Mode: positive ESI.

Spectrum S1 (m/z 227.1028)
84.0446[54](C4H6NO+) 100.1120[1] 116.0707[100](C5H10NO2+) 155.0580[2] 170.0814[10](C8H12NO3+) 181.0974[14](C9H13N2O2+) 209.0924[11](C10H13N2O3+) 227.1029[29](C10H15N2O4+ (precursor))
ID: Ion formula C10H15N2O4+; adduct and structure open. Class: Carboxylic acids and derivatives. May be an in-source fragment. Retention 0.6 min.

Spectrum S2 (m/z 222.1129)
90.0090[3] 91.0546[3] 119.0493[15](C8H7O+) 158.0971[25](C11H12N+) 163.0751[4](C10H11O2+) 176.1075[100](C11H14NO+) 178.1228[13](C11H16NO+) 222.1126[33](C12H16NO3+ (precursor))
ID: C12H16NO3+; most likely C12H15NO3 as [M+H]+. No structure assigned. Retention 0.7 min.

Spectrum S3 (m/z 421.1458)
166.0500[5](C8H8NO3+) 196.0606[13](C9H10NO4+) 209.0323[9] 224.0557[100](C10H10NO5+) 242.0659[18](C10H12NO6+)
ID: C16H25N2O11+; most likely C16H21NO11 as [M+NH4]+. No structure assigned. Retention 1.7 min.
Possible structures for C16H21NO11 [M+NH4]+ (probability): COc1ccc2c(c1OC)OC(OC1OC(CO)C(O)C(O)C1O)C(=O)N2O, p=0.30; not listed, p=0.70

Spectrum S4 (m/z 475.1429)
116.9367[2] 128.9081[2] 185.0415[8](C6H10NaO5+) 189.1496[3](C10H21O3+) 193.0473[31](C8H10NaO4+) 203.0536[3](C6H12NaO6+) 207.0629[3](C9H12NaO4+) 225.0739[35](C9H14NaO5+) 313.0885[3](C12H18NaO8+) 387.1280[15] 424.7466[3] 475.1423[100](C18H28NaO13+ (precursor))
ID: C18H28NaO13+; most likely C18H28O13 as [M+Na]+. No structure assigned. Retention 1.9 min.

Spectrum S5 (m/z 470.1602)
76.0216[11](C2H6NS+) 99.1196[3] 103.0540[10](C8H7+) 131.0492[100](C9H7O+) 162.0216[17](C5H8NO3S+) 163.0755[36](C10H11O2+) 179.0486[32] 233.0588[5] 308.0907[25] 323.2111[3] 343.4044[3] 447.9939[3]
ID: C20H28N3O8S+; most likely C20H27N3O8S as [M+H]+. No structure assigned. Class: Carboxylic acids and derivatives. Retention 2.3 min.
Possible structures for C20H27N3O8S [M+H]+ (probability): COc1cc(C=CCSCC(NC(=O)CCC(N)C(=O)O)C(=O)NCC(=O)O)ccc1O, p=0.23; COc1cc(C=CCNC(CCC(=O)NC(CS)C(=O)NCC(=O)O)C(=O)O)ccc1O (in silico), p=0.05; not listed, p=0.72

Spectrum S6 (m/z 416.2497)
89.0598[100](C4H9O2+) 112.0135[5] 133.0861[95](C6H13O3+) 166.0502[7](C8H8NO3+) 177.1120[21](C8H17O4+) 194.0452[7](C9H8NO4+) 205.1068[11](C9H17O5+) 279.8275[6] 298.2199[6] 371.2278[28](C16H35O9+) 399.2222[8](C17H35O10+)
ID: C17H38NO10+; most likely C17H34O10 as [M+NH4]+. No structure assigned. Retention 2.3 min.
Possible structures for C17H34O10 [M+NH4]+ (probability): O=COCCOCCOCCOCCOCCOCCOCCOCCO (in silico), p=0.20; not listed, p=0.80

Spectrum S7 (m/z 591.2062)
89.0598[43](C4H9O2+) 101.9166[5] 133.0860[18](C6H13O3+) 185.0415[5](C6H10NaO5+) 231.8472[5] 232.0703[24](C11H13NaO4+•) 416.1857[6] 437.8354[6] 486.9704[4] 591.2054[100](C27H36NaO13+ (precursor))
ID: C27H36NaO13+; most likely C27H36O13 as [M+Na]+. No structure assigned. Retention 2.4 min.
Possible structures for C27H36O13 [M+Na]+ (probability): Citrusin B, COc1cc(C(O)C(CO)Oc2c(OC)cc(C=CCO)cc2OC)ccc1OC1OC(CO)C(O)C(O)C1O, p=0.17; COc1cc(C(O)C(COC2OC(CO)C(O)C(O)C2O)Oc2c(OC)cc(CC=CO)cc2OC)ccc1O, p=0.14; Guaiacylglycerol beta-sinapyl ether 7-O-glucoside, COc1cc(C(OC2OC(CO)C(O)C(O)C2O)C(CO)Oc2c(OC)cc(C=CCO)cc2OC)ccc1O, p=0.12; not listed, p=0.57

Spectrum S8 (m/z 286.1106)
75.0266[2] 135.0800[5](C9H11O+) 163.0755[40](C10H11O2+) 164.0834[14](C10H12O2+•) 179.0528[2] 197.0632[100](C10H13O2S+) 269.0833[4](C13H17O4S+) 286.1105[5](C13H20NO4S+ (precursor))
ID: C13H20NO4S+ fits the precursor and fragments; [M+H]+ of C13H19NO4S. Structure not assigned. Retention 2.6 min.

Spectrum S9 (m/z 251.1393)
117.0912[7](C6H13O2+) 120.1057[4] 130.0499[82](C5H8NO3+) 188.1069[100](C12H14NO+) 205.1346[8](C12H17N2O+) 234.1120[85](C13H16NO3+) 251.1388[21](C13H19N2O3+ (precursor))
ID: C13H19N2O3+; most likely C13H18N2O3 as [M+H]+. No structure assigned. Class: Carboxylic acids and derivatives. Retention 2.8 min.
Possible structures for C13H18N2O3 [M+H]+ (probability): Cc1cccc(C)c1NC(CCC(N)=O)C(=O)O (in silico), p=0.15; 5-amino-5-oxo-2-(2-phenylethylamino)pentanoic acid, NC(=O)CCC(NCCc1ccccc1)C(=O)O, p=0.07; not listed, p=0.78

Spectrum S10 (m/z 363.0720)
81.0700[3] 90.9766[7] 95.0123[2] 102.0914[2] 117.0332[2] 123.0076[26] 123.1167[4] 141.0181[18](C6H5O4+) 145.0285[35](C9H5O2+) 149.0234[4] 169.0132[79](C7H5O5+) 177.0547[100](C10H9O3+) 202.1077[3] 329.3711[2]
ID: Tentative composition C17H15O9+. Retention 3.3 min.

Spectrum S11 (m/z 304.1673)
84.9646[2] 175.0156[100](C6H8O4P+) 177.9652[2] 231.0781[93](C10H16O4P+) 244.9883[2] 287.1401[11](C14H24O4P+)
ID: C14H27NO4P+; most likely C14H23O4P as [M+NH4]+. No structure assigned. Retention 3.9 min.
Possible structures for C14H23O4P [M+NH4]+ (probability): dibutyl phenyl phosphate, CCCCOP(=O)(OCCCC)Oc1ccccc1, p=0.10; (2,4-ditert-butylphenyl) dihydrogen phosphate, CC(C)(C)c1ccc(OP(=O)(O)O)c(C(C)(C)C)c1, p=0.09; (3,5-ditert-butylphenyl) dihydrogen phosphate, CC(C)(C)c1cc(OP(=O)(O)O)cc(C(C)(C)C)c1, p=0.05; not listed, p=0.76

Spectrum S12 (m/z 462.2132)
83.0493[6](C5H7O+) 119.0856[100](C9H11+) 129.0545[7](C6H9O3+) 133.0648[8](C9H9O+) 135.0809[12](C9H11O+) 147.0652[22](C6H11O4+) 149.0596[16](C9H9O2+) 165.0541[5](C9H9O3+) 312.2421[3] 445.1867[5](C24H29O8+)
ID: C24H32NO8+; most likely C24H28O8 as [M+NH4]+. No structure assigned. Retention 4.0 min.

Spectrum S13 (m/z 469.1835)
101.1255[3] 128.9533[4] 133.0650[37](C9H9O+) 152.8168[3] 319.1157[19](C15H20NaO6+) 375.2776[4] 469.1829[100](C24H30NaO8+ (precursor))
ID: Ion formula C24H30NaO8+; adduct and structure open. Retention 4.2 min.

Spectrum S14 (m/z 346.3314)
90.9763[8] 107.9024[6] 163.0756[6] 279.1543[6] 288.2398[7] 298.3120[12](C19H40NO+) 310.3105[24](C20H40NO+) 328.3206[26](C20H42NO2+) 346.3328[100](C20H44NO3+ (precursor))
ID: Ion formula C20H44NO3+; adduct and structure open. Retention 5.2 min.

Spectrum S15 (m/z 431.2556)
81.0702[7](C6H9+) 83.0857[1] 90.9768[12] 91.0542[1] 95.0858[8](C7H11+) 109.1015[2] 112.9999[60](CH6O4P+) 121.1010[2] 133.1014[1] 158.9641[10] 169.0262[100](C4H10O5P+) 226.9516[8] 245.2263[2] 263.2371[6](C18H31O+)
ID: Ion formula C22H40O6P+; adduct and structure open. This ion alone may not settle the call. Retention 5.3 min.

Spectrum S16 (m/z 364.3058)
85.1011[7](C6H13+) 89.0597[85] 107.0703[6](C4H11O3+) 109.9233[1] 133.0861[16] 138.8166[1] 151.0966[100](C6H15O4+) 179.0911[5](C7H15O5+) 246.7305[1] 246.7950[2] 319.2838[7](C18H39O4+)
ID: Ion formula C19H42NO5+; adduct and structure open. Retention 5.7 min.

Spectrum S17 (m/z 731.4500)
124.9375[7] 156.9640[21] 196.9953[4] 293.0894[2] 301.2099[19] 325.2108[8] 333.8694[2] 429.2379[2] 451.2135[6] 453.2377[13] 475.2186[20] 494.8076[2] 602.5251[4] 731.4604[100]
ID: Not annotated. Retention 6.0 min.

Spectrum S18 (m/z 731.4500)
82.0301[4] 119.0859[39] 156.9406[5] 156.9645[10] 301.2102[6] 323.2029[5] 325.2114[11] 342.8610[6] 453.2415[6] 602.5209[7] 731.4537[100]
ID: No annotation. Retention 6.2 min.

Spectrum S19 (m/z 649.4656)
121.0649[1](C8H9O+) 139.0752[2](C8H11O2+) 149.0597[2](C9H9O2+) 167.0700[5](C9H11O3+) 177.0543[1](C10H9O3+) 185.0811[3](C9H13O4+) 195.0647[5](C10H11O4+) 213.0758[19](C10H13O5+) 305.1696[1] 365.1941[1](C18H30NaO6+) 477.3192[5](C26H46NaO6+) 537.3400[11](C28H50NaO8+) 589.4436[8](C34H62NaO6+) 649.4650[100](C36H66NaO8+ (precursor))
ID: C36H66NaO8+; most likely C36H66O8 as [M+Na]+. No structure assigned. Class: Carboxylic acids and derivatives. Retention 6.5 min.

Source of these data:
Organism: Zea mays, Bacillus subtilis
MS platform: Q-Exactive
Preparation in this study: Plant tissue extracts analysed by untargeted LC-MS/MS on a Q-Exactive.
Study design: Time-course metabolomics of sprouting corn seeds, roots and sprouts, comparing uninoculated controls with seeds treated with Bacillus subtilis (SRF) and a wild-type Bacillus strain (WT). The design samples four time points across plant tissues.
Time: time point T4
Material: root
Dataset: Corn Time Laps II
Tags: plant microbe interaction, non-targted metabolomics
